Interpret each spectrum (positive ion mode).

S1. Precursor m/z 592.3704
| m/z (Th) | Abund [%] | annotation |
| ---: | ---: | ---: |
| 79.0546 | 10 | C6H7+ |
| 81.0702 | 8 | C6H9+ |
| 83.0858 | 16 | C6H11+ |
| 93.0700 | 4 | C7H9+ |
| 97.1014 | 65 | C7H13+ |
| 107.0857 | 19 | C8H11+ |
| 109.1012 | 3 |  |
| 111.0809 | 3 |  |
| 125.0964 | 100 | C8H13O+ |
| 135.0806 | 10 | C9H11O+ |
| 143.1070 | 13 | C8H15O2+ |
| 153.0912 | 17 | C9H13O2+ |
| 171.1019 | 23 | C9H15O3+ |
| 189.1125 | 93 | C9H17O4+ |
| 199.1337 | 3 |  |
| 227.1283 | 88 | C12H19O4+ |
| 245.1387 | 25 | C12H21O5+ |
| 277.1794 | 4 | C17H25O3+ |
| 295.1916 | 4 | C17H27O4+ |
| 313.2018 | 2 |  |
| 369.2281 | 48 | C20H33O6+ |
| 387.2384 | 60 | C20H35O7+ |
| 397.2235 | 13 |  |
| 415.2329 | 31 | C21H35O8+ |
| 539.3223 | 31 | C29H47O9+ (loss of 2 H2O + NH3) |
| 557.3341 | 24 | C29H49O10+ (loss of H2O + NH3) |
-> Ion C29H54NO11+, likely [M+NH4]+ of C29H50O11; structure open. Elutes at 5.1 min.

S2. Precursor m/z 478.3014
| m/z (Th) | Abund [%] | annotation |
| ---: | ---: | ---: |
| 79.0545 | 7 | C6H7+ |
| 81.0702 | 6 | C6H9+ |
| 83.0858 | 14 | C6H11+ |
| 93.0701 | 7 | C7H9+ |
| 97.1015 | 60 | C7H13+ |
| 107.0858 | 24 | C8H11+ |
| 109.1013 | 5 | C8H13+ |
| 111.0804 | 3 |  |
| 125.0964 | 100 | C8H13O+ |
| 133.1013 | 2 |  |
| 135.0807 | 19 | C9H11O+ |
| 143.1069 | 6 | C8H15O2+ |
| 153.0913 | 17 | C9H13O2+ |
| 171.1019 | 22 | C9H15O3+ |
| 171.1388 | 5 | C10H19O2+ |
| 189.1125 | 69 | C9H17O4+ |
| 217.1439 | 30 | C11H21O4+ |
| 227.1283 | 85 | C12H19O4+ |
| 245.1389 | 74 | C12H21O5+ |
| 273.1703 | 39 | C14H25O5+ |
| 397.2228 | 8 | C21H33O7+ (loss of C2H11NO2) |
| 415.2348 | 2 |  |
| 443.2650 | 50 | C23H39O8+ (loss of H2O + NH3) |
-> Ion C23H44NO9+, likely [M+NH4]+ of C23H40O9; structure open. Elutes at 5.1 min.
Chance of each structure for C23H40O9 [M+NH4]+: CCOC(=O)CCCCCCCC(=O)OCC(O)COC(=O)CCCCCCCC(=O)O (in silico), p=0.08 | CCOC(=O)CCCCCCCC(=O)OCC(CO)OC(=O)CCCCCCCC(=O)O (in silico), p=0.06 | CCOC(=O)CCCCCCCC(=O)OC(CO)COC(=O)CCCCCCCC(=O)O (in silico), p=0.03 | other, p=0.83

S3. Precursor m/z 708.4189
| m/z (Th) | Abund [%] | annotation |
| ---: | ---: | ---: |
| 83.0494 | 7 | C5H7O+ |
| 101.0600 | 32 | C5H9O2+ |
| 111.0443 | 66 | C6H7O2+ |
| 129.0549 | 75 | C6H9O3+ |
| 147.0655 | 38 | C6H11O4+ |
| 183.1020 | 31 | C10H15O3+ |
| 201.1125 | 100 | C10H17O4+ |
| 255.1596 | 7 | C14H23O4+ |
| 311.1495 | 3 |  |
| 329.1602 | 11 | C16H25O7+ |
| 383.2071 | 2 |  |
| 401.2178 | 19 | C20H33O8+ |
| 529.2657 | 4 |  |
| 601.3235 | 3 |  |
-> Ion C34H62NO14+, likely [M+NH4]+ of C34H58O14; structure open. Elutes at 5.2 min.
Chance of each structure for C34H58O14 [M+NH4]+: O=C(CCCCC(=O)OCCCCOC(=O)CCCCC(=O)OCCCCOC(=O)CCCCC(=O)OCCCCO)OCCCCO (in silico), p=0.14 | other, p=0.86

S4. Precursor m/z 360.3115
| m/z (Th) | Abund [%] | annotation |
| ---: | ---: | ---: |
| 81.0702 | 5 | C6H9+ |
| 83.0860 | 2 | C6H11+ |
| 86.0603 | 61 | C4H8NO+ |
| 88.0760 | 2 |  |
| 93.0702 | 2 | C7H9+ |
| 95.0859 | 5 | C7H11+ |
| 100.0759 | 5 |  |
| 104.0708 | 87 | C4H10NO2+ |
| 109.1014 | 2 | C8H13+ |
| 118.0866 | 2 |  |
| 119.0857 | 2 |  |
| 294.2799 | 4 |  |
| 306.2803 | 3 |  |
| 324.2902 | 10 | C20H38NO2+ (loss of 2 H2O) |
| 342.3013 | 23 | C20H40NO3+ (loss of H2O) |
| 360.3116 | 100 | precursor |
-> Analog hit: 3-hydroxytetradecanoyl GABA | CCCCCCCCCCCC(O)CC(=O)NCCCC(=O)O | [M+H]+ | delta +30.0470 | +C2H6. That gives C20H41NO4 ([M+H]+). The scaffold is a hypothesis. Elutes at 5.2 min.

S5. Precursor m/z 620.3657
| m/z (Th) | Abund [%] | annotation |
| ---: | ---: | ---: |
| 79.0546 | 4 | C6H7+ |
| 81.0702 | 4 |  |
| 83.0858 | 10 | C6H11+ |
| 93.0701 | 4 |  |
| 97.1014 | 41 | C7H13+ |
| 107.0857 | 12 | C8H11+ |
| 109.1013 | 3 |  |
| 111.0807 | 2 |  |
| 125.0964 | 64 | C8H13O+ |
| 135.0807 | 7 | C9H11O+ |
| 143.1069 | 4 | C8H15O2+ |
| 153.0913 | 21 | C9H13O2+ |
| 171.1020 | 21 | C9H15O3+ |
| 189.1125 | 55 | C9H17O4+ |
| 227.1284 | 100 | C12H19O4+ |
| 245.1388 | 13 | C12H21O5+ |
| 305.1742 | 3 |  |
| 379.2123 | 9 |  |
| 397.2229 | 49 | C21H33O7+ |
| 415.2335 | 50 | C21H35O8+ |
| 549.3072 | 7 | C30H45O9+ (loss of H9NO3) |
| 567.3174 | 16 | C30H47O10+ (loss of 2 H2O + NH3) |
| 585.3278 | 13 | C30H49O11+ (loss of H2O + NH3) |
-> Ion formula probably C30H54NO12+. Elutes at 5.2 min.

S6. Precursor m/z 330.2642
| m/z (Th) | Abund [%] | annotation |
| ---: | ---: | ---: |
| 79.0545 | 42 | C6H7+ |
| 81.0702 | 99 | C6H9+ |
| 83.0496 | 26 | C5H7O+ |
| 83.0858 | 39 | C6H11+ |
| 91.0545 | 34 | C7H7+ |
| 93.0701 | 76 | C7H9+ |
| 95.0491 | 24 | C6H7O+ |
| 95.0858 | 68 | C7H11+ |
| 97.1014 | 34 | C7H13+ |
| 105.0702 | 31 | C8H9+ |
| 107.0857 | 44 | C8H11+ |
| 109.1014 | 100 | C8H13+ |
| 119.0857 | 49 | C9H11+ |
| 121.1011 | 40 | C9H13+ |
| 125.0966 | 31 | C8H13O+ |
| 133.1014 | 33 | C10H13+ |
| 135.1171 | 22 | C10H15+ |
| 139.1118 | 30 | C9H15O+ |
| 147.1169 | 23 | C11H15+ |
| 154.1226 | 27 | C9H16NO+ |
| 155.1069 | 40 | C9H15O2+ |
| 161.1326 | 25 | C12H17+ |
| 172.1337 | 47 | C9H18NO2+ |
| 173.1179 | 59 | C9H17O3+ |
| 193.1226 | 28 |  |
| 211.1328 | 24 |  |
| 277.2171 | 73 | C18H29O2+ (loss of 2 H2O + NH3) |
| 295.2279 | 42 | C18H31O3+ (loss of H2O + NH3) |
-> The ion is C18H36NO4+. Elutes at 5.2 min.

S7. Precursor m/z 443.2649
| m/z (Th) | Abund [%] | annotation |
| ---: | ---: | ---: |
| 79.0546 | 14 | C6H7+ |
| 81.0703 | 14 | C6H9+ |
| 83.0496 | 4 |  |
| 83.0858 | 21 | C6H11+ |
| 91.0546 | 3 |  |
| 93.0702 | 10 | C7H9+ |
| 95.0860 | 6 | C7H11+ |
| 97.1014 | 86 | C7H13+ |
| 107.0858 | 40 | C8H11+ |
| 109.0652 | 4 |  |
| 109.1015 | 7 | C8H13+ |
| 111.0805 | 5 | C7H11O+ |
| 117.0704 | 4 |  |
| 119.0855 | 4 | C9H11+ |
| 125.0964 | 100 | C8H13O+ |
| 135.0806 | 20 | C9H11O+ |
| 143.1069 | 5 | C8H15O2+ |
| 145.1013 | 5 | C11H13+ |
| 147.1175 | 4 |  |
| 149.0966 | 4 |  |
| 153.0913 | 16 | C9H13O2+ |
| 171.1021 | 7 | C9H15O3+ |
| 171.1384 | 4 | C10H19O2+ |
| 189.1126 | 26 | C9H17O4+ |
| 217.1440 | 17 | C11H21O4+ |
| 227.1284 | 28 | C12H19O4+ |
| 397.2251 | 4 |  |
| 443.2687 | 44 | precursor |
-> The ion is C23H39O8+. Elutes at 5.2 min.

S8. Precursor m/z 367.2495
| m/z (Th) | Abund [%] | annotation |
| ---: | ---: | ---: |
| 79.0546 | 8 | C6H7+ |
| 81.0702 | 14 | C6H9+ |
| 83.0858 | 6 | C6H11+ |
| 91.0545 | 5 | C7H7+ |
| 93.0702 | 11 | C7H9+ |
| 95.0494 | 5 | C6H7O+ |
| 95.0858 | 12 | C7H11+ |
| 97.1014 | 13 | C7H13+ |
| 99.0806 | 11 |  |
| 105.0700 | 5 | C8H9+ |
| 107.0857 | 13 | C8H11+ |
| 109.0651 | 5 | C7H9O+ |
| 109.1015 | 10 | C8H13+ |
| 119.0859 | 6 | C9H11+ |
| 121.1020 | 5 | C9H13+ |
| 125.0964 | 15 | C8H13O+ |
| 131.0860 | 5 | C10H11+ |
| 133.1013 | 6 | C10H13+ |
| 135.1171 | 4 | C10H15+ |
| 149.0960 | 4 | C10H13O+ |
| 151.1121 | 11 | C10H15O+ |
| 163.1121 | 4 | C11H15O+ |
| 165.1280 | 4 | C11H17O+ |
| 177.1278 | 10 | C12H17O+ |
| 189.1132 | 8 |  |
| 275.2010 | 18 | C18H27O2+ (loss of C3H8O3) |
| 293.2117 | 100 | C18H29O3+ (loss of C3H6O2) |
| 367.2491 | 27 | precursor |
-> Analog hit: FA 18:2;O3 | [M+H-H2O]+ | delta +56.0262 | +C3H4O. That gives C21H35O5+. Treat the relationship as a lead only. Elutes at 5.3 min.

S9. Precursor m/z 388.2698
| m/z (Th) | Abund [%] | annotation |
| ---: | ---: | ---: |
| 79.0547 | 3 |  |
| 81.0702 | 7 | C6H9+ |
| 83.0495 | 4 | C5H7O+ |
| 83.0859 | 7 | C6H11+ |
| 91.0544 | 31 | C7H7+ |
| 93.0701 | 100 | C7H9+ |
| 95.0492 | 18 | C6H7O+ |
| 95.0855 | 4 |  |
| 97.0648 | 3 |  |
| 97.1015 | 5 | C7H13+ |
| 98.1045 | 3 |  |
| 101.0598 | 4 |  |
| 104.0020 | 3 |  |
| 107.0858 | 5 | C8H11+ |
| 109.1016 | 4 | C8H13+ |
| 111.0805 | 13 | C7H11O+ |
| 119.0864 | 3 |  |
| 121.1011 | 3 |  |
| 125.0961 | 8 | C8H13O+ |
| 126.0995 | 4 |  |
| 133.1014 | 3 |  |
| 153.0913 | 3 |  |
| 154.9325 | 5 |  |
| 172.9432 | 11 |  |
| 190.9541 | 7 |  |
| 324.1252 | 3 |  |
| 341.1334 | 4 |  |
| 342.1330 | 5 |  |
-> The ion is C20H38NO6+. Elutes at 5.3 min.

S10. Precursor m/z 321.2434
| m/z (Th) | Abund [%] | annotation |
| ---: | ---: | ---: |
| 79.0546 | 30 | C6H7+ |
| 81.0703 | 41 | C6H9+ |
| 91.0545 | 21 | C7H7+ |
| 93.0701 | 49 | C7H9+ |
| 95.0495 | 13 | C6H7O+ |
| 95.0858 | 31 | C7H11+ |
| 97.1013 | 14 | C7H13+ |
| 99.0444 | 15 | C5H7O2+ |
| 99.0807 | 13 | C6H11O+ |
| 105.0702 | 26 | C8H9+ |
| 107.0858 | 43 | C8H11+ |
| 109.0649 | 15 | C7H9O+ |
| 109.1015 | 26 | C8H13+ |
| 119.0858 | 27 | C9H11+ |
| 121.1016 | 28 | C9H13+ |
| 125.0966 | 13 | C8H13O+ |
| 131.0858 | 16 | C10H11+ |
| 133.1014 | 31 | C10H13+ |
| 135.0807 | 13 | C9H11O+ |
| 135.1171 | 25 | C10H15+ |
| 145.1018 | 17 | C11H13+ |
| 147.1171 | 22 | C11H15+ |
| 149.1327 | 15 | C11H17+ |
| 151.1123 | 15 | C10H15O+ |
| 161.1333 | 16 | C12H17+ |
| 175.1486 | 13 | C13H19+ |
| 275.2003 | 13 | C18H27O2+ (loss of C2H6O) |
| 321.2434 | 100 | precursor |
-> The ion is C20H33O3+. Elutes at 5.3 min.

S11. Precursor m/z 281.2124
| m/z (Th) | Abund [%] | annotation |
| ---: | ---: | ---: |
| 79.0546 | 11 | C6H7+ |
| 81.0338 | 8 |  |
| 81.0702 | 15 | C6H9+ |
| 83.0495 | 5 | C5H7O+ |
| 83.0858 | 8 | C6H11+ |
| 91.0545 | 9 | C7H7+ |
| 93.0701 | 18 | C7H9+ |
| 95.0494 | 16 | C6H7O+ |
| 95.0858 | 17 | C7H11+ |
| 97.1015 | 9 | C7H13+ |
| 99.0807 | 23 |  |
| 105.0700 | 6 | C8H9+ |
| 107.0858 | 11 | C8H11+ |
| 109.0651 | 6 | C7H9O+ |
| 109.1014 | 18 | C8H13+ |
| 119.0858 | 10 | C9H11+ |
| 121.1013 | 8 | C9H13+ |
| 125.0964 | 7 | C8H13O+ |
| 133.1017 | 6 | C10H13+ |
| 135.1171 | 6 | C10H15+ |
| 137.0964 | 20 | C9H13O+ |
| 147.1172 | 9 | C11H15+ |
| 149.0964 | 8 | C10H13O+ |
| 151.1121 | 49 | C10H15O+ |
| 165.1279 | 8 | C11H17O+ |
| 245.1908 | 4 | C17H25O+ (loss of 2 H2O) |
| 263.2012 | 69 | C17H27O2+ (loss of H2O) |
| 281.2118 | 100 | precursor |
-> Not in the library, but it fragments like 8-[3-oxo-2-[(E)-pent-2-enyl]cyclopenten-1-yl]octanoic acid (CCC=CCC1=C(CCCCCCCC(=O)O)CCC1=O) offset by -12.0000 = -C. So [M+H]+ of C17H28O3. The formula is firmer than the structure. Elutes at 5.3 min.

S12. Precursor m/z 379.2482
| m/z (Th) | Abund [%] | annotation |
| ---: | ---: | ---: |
| 81.0700 | 6 | C6H9+ |
| 93.0701 | 7 | C7H9+ |
| 95.0858 | 9 | C7H11+ |
| 97.0650 | 6 | C6H9O+ |
| 99.0446 | 7 | C5H7O2+ |
| 99.0808 | 5 | C6H11O+ |
| 105.0702 | 5 | C8H9+ |
| 107.0858 | 10 | C8H11+ |
| 109.0653 | 8 | C7H9O+ |
| 109.1014 | 8 | C8H13+ |
| 119.0859 | 7 | C9H11+ |
| 121.1015 | 7 | C9H13+ |
| 123.0805 | 7 | C8H11O+ |
| 125.0601 | 5 | C7H9O2+ |
| 125.0967 | 7 | C8H13O+ |
| 127.1120 | 4 | C8H15O+ |
| 133.1014 | 6 | C10H13+ |
| 135.0806 | 5 | C9H11O+ |
| 145.1016 | 5 | C11H13+ |
| 147.1168 | 7 | C11H15+ |
| 149.0965 | 6 | C10H13O+ |
| 151.1120 | 5 | C10H15O+ |
| 163.1119 | 6 | C11H15O+ |
| 173.1335 | 6 | C13H17+ |
| 183.1380 | 4 | C11H19O2+ |
| 209.1176 | 17 | C12H17O3+ |
| 361.2371 | 5 | C22H33O4+ (loss of H2O) |
| 379.2470 | 100 | precursor |
-> The ion is C22H35O5+. Elutes at 5.3 min.

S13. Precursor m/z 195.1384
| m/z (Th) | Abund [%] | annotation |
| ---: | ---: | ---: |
| 79.0546 | 38 | C6H7+ |
| 81.0339 | 14 | C5H5O+ |
| 81.0702 | 100 | C6H9+ |
| 83.0495 | 27 | C5H7O+ |
| 85.0651 | 55 | C5H9O+ |
| 91.0545 | 17 | C7H7+ |
| 93.0701 | 76 | C7H9+ |
| 95.0495 | 13 | C6H7O+ |
| 95.0858 | 41 | C7H11+ |
| 97.0651 | 18 | C6H9O+ (loss of C6H10O) |
| 101.0600 | 43 | C5H9O2+ (loss of C7H10) |
| 105.0702 | 20 | C8H9+ (loss of C4H10O2) |
| 107.0858 | 60 | C8H11+ (loss of C4H8O2) |
| 109.0651 | 21 | C7H9O+ (loss of C5H10O) |
| 113.0599 | 12 | C6H9O2+ (loss of C6H10) |
| 117.0700 | 17 | C9H9+ (loss of C3H10O2) |
| 119.0857 | 17 | C9H11+ (loss of C3H8O2) |
| 121.0650 | 13 | C8H9O+ (loss of C4H10O) |
| 121.1015 | 33 | C9H13+ (loss of C3H6O2) |
| 131.0857 | 24 | C10H11+ (loss of C2H8O2) |
| 133.1014 | 34 | C10H13+ (loss of C2H6O2) |
| 135.0810 | 13 | C9H11O+ (loss of C3H8O) |
| 135.1170 | 72 | C10H15+ (loss of C2H4O2) |
| 149.1328 | 37 | C11H17+ (loss of CH2O2) |
| 151.1120 | 30 | C10H15O+ (loss of C2H4O) |
| 159.1172 | 64 | C12H15+ (loss of 2 H2O) |
| 177.1279 | 38 | C12H17O+ (loss of H2O) |
| 195.1384 | 54 | precursor |
-> The ion is C12H19O2+. Elutes at 5.4 min.

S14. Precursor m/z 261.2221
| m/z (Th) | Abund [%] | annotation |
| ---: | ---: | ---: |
| 79.0546 | 8 | C6H7+ |
| 81.0702 | 19 | C6H9+ |
| 91.0544 | 8 | C7H7+ |
| 93.0701 | 41 | C7H9+ |
| 95.0857 | 32 | C7H11+ |
| 105.0701 | 23 | C8H9+ |
| 107.0857 | 36 | C8H11+ |
| 109.1014 | 33 | C8H13+ |
| 119.0857 | 30 | C9H11+ |
| 121.1014 | 34 | C9H13+ |
| 123.1171 | 8 | C9H15+ |
| 131.0858 | 12 | C10H11+ |
| 133.1015 | 46 | C10H13+ |
| 135.1170 | 27 | C10H15+ |
| 145.1013 | 22 | C11H13+ |
| 147.1171 | 44 | C11H15+ |
| 149.1328 | 16 | C11H17+ |
| 151.1119 | 13 | C10H15O+ |
| 159.1171 | 31 | C12H15+ |
| 161.1328 | 27 | C12H17+ |
| 173.1328 | 26 | C13H17+ (loss of C5H12O) |
| 175.1486 | 7 | C13H19+ (loss of C5H10O) |
| 187.1484 | 33 | C14H19+ (loss of C4H10O) |
| 191.1797 | 6 | C14H23+ (loss of C4H6O) |
| 201.1641 | 27 | C15H21+ (loss of C3H8O) |
| 203.1799 | 100 | C15H23+ (loss of C3H6O) |
| 243.2113 | 71 | C18H27+ (loss of H2O) |
| 261.2217 | 62 | precursor |
-> The ion is C18H29O+. Elutes at 5.5 min.

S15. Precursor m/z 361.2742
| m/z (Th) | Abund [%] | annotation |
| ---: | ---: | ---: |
| 81.0701 | 46 | C6H9+ |
| 85.0650 | 40 | C5H9O+ |
| 93.0700 | 58 | C7H9+ |
| 95.0857 | 88 | C7H11+ |
| 105.0701 | 29 | C8H9+ |
| 107.0857 | 88 | C8H11+ |
| 109.0649 | 24 | C7H9O+ |
| 109.1014 | 67 | C8H13+ |
| 111.0806 | 20 | C7H11O+ |
| 111.1169 | 27 | C8H15+ |
| 119.0857 | 32 | C9H11+ |
| 121.1013 | 100 | C9H13+ |
| 123.0806 | 32 | C8H11O+ |
| 123.1167 | 21 | C9H15+ |
| 125.0963 | 47 | C8H13O+ |
| 133.1012 | 36 | C10H13+ |
| 135.1170 | 41 | C10H15+ |
| 139.1119 | 23 | C9H15O+ |
| 145.1014 | 23 | C11H13+ |
| 147.1170 | 50 | C11H15+ |
| 149.0965 | 21 | C10H13O+ |
| 149.1326 | 62 | C11H17+ |
| 159.1172 | 28 | C12H15+ |
| 173.1327 | 22 | C13H17+ |
| 187.1486 | 19 | C14H19+ |
| 189.1275 | 37 | C13H17O+ |
| 203.1798 | 31 | C15H23+ |
| 243.2106 | 21 | C18H27+ |
-> The ion is C23H37O3+. Elutes at 5.6 min.

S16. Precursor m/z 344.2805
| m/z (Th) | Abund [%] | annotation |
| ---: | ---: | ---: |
| 81.0703 | 15 | C6H9+ |
| 83.0858 | 8 | C6H11+ |
| 90.0915 | 100 | C4H12NO+ |
| 93.0699 | 7 | C7H9+ |
| 95.0857 | 12 | C7H11+ |
| 97.1014 | 9 | C7H13+ |
| 107.0858 | 16 | C8H11+ |
| 109.1013 | 8 | C8H13+ |
| 119.0853 | 4 | C9H11+ |
| 121.1014 | 10 | C9H13+ |
| 125.0962 | 5 | C8H13O+ |
| 131.0854 | 6 | C10H11+ |
| 149.1329 | 4 |  |
| 163.1485 | 28 | C12H19+ |
| 173.1321 | 11 | C13H17+ |
| 180.1750 | 27 | C12H22N+ |
| 181.1584 | 14 | C12H21O+ |
| 190.1303 | 5 |  |
| 196.1336 | 16 |  |
| 214.1441 | 24 | C11H20NO3+ |
| 226.1807 | 68 | C13H24NO2+ |
| 227.2013 | 4 |  |
| 273.2068 | 20 | C15H29O4+ (loss of C4H9N) |
| 280.2280 | 12 | C17H30NO2+ (loss of C2H8O2) |
| 281.2116 | 5 | C17H29O3+ (loss of C2H9NO) |
| 298.2381 | 98 | C17H32NO3+ (loss of C2H6O) |
| 326.2695 | 58 | C19H36NO3+ (loss of H2O) |
| 344.2801 | 46 | precursor |
-> The ion is C19H38NO4+. Elutes at 5.6 min.

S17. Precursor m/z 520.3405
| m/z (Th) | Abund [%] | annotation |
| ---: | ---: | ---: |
| 86.0967 | 23 | C5H12N+ |
| 104.1072 | 72 | C5H14NO+ |
| 125.0000 | 10 | C2H6O4P+ |
| 184.0736 | 100 | C5H15NO4P+ |
| 502.3294 | 6 | C26H49NO6P+ (loss of H2O) |
| 520.3401 | 13 | precursor |
-> LPC 18:2, C26H50NO7P, [M+H]+; lysophosphatidylcholine by its class-specific fragments. Elutes at 5.6 min.

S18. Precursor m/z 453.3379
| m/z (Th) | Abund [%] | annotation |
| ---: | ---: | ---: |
| 81.0702 | 7 | C6H9+ |
| 83.0860 | 4 | C6H11+ |
| 91.0544 | 4 | C7H7+ |
| 93.0699 | 5 | C7H9+ |
| 95.0857 | 9 | C7H11+ |
| 105.0700 | 6 | C8H9+ |
| 107.0857 | 10 | C8H11+ |
| 109.1015 | 7 | C8H13+ |
| 119.0857 | 8 | C9H11+ |
| 121.0652 | 4 | C8H9O+ |
| 121.1014 | 7 | C9H13+ |
| 123.1168 | 4 | C9H15+ |
| 133.1014 | 7 | C10H13+ |
| 135.0808 | 4 | C9H11O+ |
| 135.1171 | 5 | C10H15+ |
| 137.1326 | 3 | C10H17+ |
| 145.1014 | 5 | C11H13+ |
| 147.1170 | 6 | C11H15+ |
| 159.1169 | 4 | C12H15+ |
| 187.1485 | 4 | C14H19+ |
| 189.1639 | 4 | C14H21+ |
| 203.1796 | 6 | C15H23+ |
| 225.1285 | 3 | C16H17O+ |
| 229.1591 | 3 | C16H21O+ |
| 351.2324 | 4 | C24H31O2+ |
| 369.2435 | 5 | C24H33O3+ (loss of C6H12) |
| 435.3265 | 25 | C30H43O2+ (loss of H2O) |
| 453.3370 | 100 | precursor |
-> The ion is C30H45O3+. Elutes at 5.6 min.

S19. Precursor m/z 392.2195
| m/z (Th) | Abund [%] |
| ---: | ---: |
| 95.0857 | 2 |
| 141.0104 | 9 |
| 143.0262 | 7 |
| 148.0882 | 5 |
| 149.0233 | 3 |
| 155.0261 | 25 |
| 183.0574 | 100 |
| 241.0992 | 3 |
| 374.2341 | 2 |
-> No annotation. Elutes at 5.7 min.

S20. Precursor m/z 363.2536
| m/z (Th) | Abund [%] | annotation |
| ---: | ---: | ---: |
| 81.0702 | 16 | C6H9+ |
| 89.0599 | 9 |  |
| 93.0701 | 16 | C7H9+ |
| 95.0858 | 22 | C7H11+ |
| 97.0650 | 10 | C6H9O+ |
| 99.0444 | 12 | C5H7O2+ |
| 105.0700 | 8 | C8H9+ |
| 107.0856 | 16 | C8H11+ |
| 109.0648 | 9 | C7H9O+ |
| 109.1013 | 17 | C8H13+ |
| 111.0806 | 8 | C7H11O+ |
| 111.1172 | 7 | C8H15+ |
| 119.0855 | 14 | C9H11+ |
| 121.1014 | 25 | C9H13+ |
| 123.0807 | 9 | C8H11O+ |
| 125.0599 | 28 | C7H9O2+ |
| 133.1014 | 14 | C10H13+ |
| 135.1169 | 18 | C10H15+ |
| 145.1017 | 8 | C11H13+ |
| 147.1171 | 11 | C11H15+ |
| 149.0965 | 13 | C10H13O+ |
| 149.1328 | 12 | C11H17+ |
| 159.1170 | 7 | C12H15+ |
| 163.1120 | 19 | C11H15O+ |
| 173.1333 | 8 | C13H17+ |
| 191.1069 | 16 | C12H15O2+ |
| 209.1175 | 100 | C12H17O3+ |
| 363.2513 | 15 | precursor |
-> The ion is C22H35O4+. Elutes at 5.7 min.

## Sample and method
Organism listed for the study: Homo sapiens
Instrument: Q Exactive
Sample: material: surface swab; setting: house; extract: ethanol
Title: Homechem LCMS data
Repository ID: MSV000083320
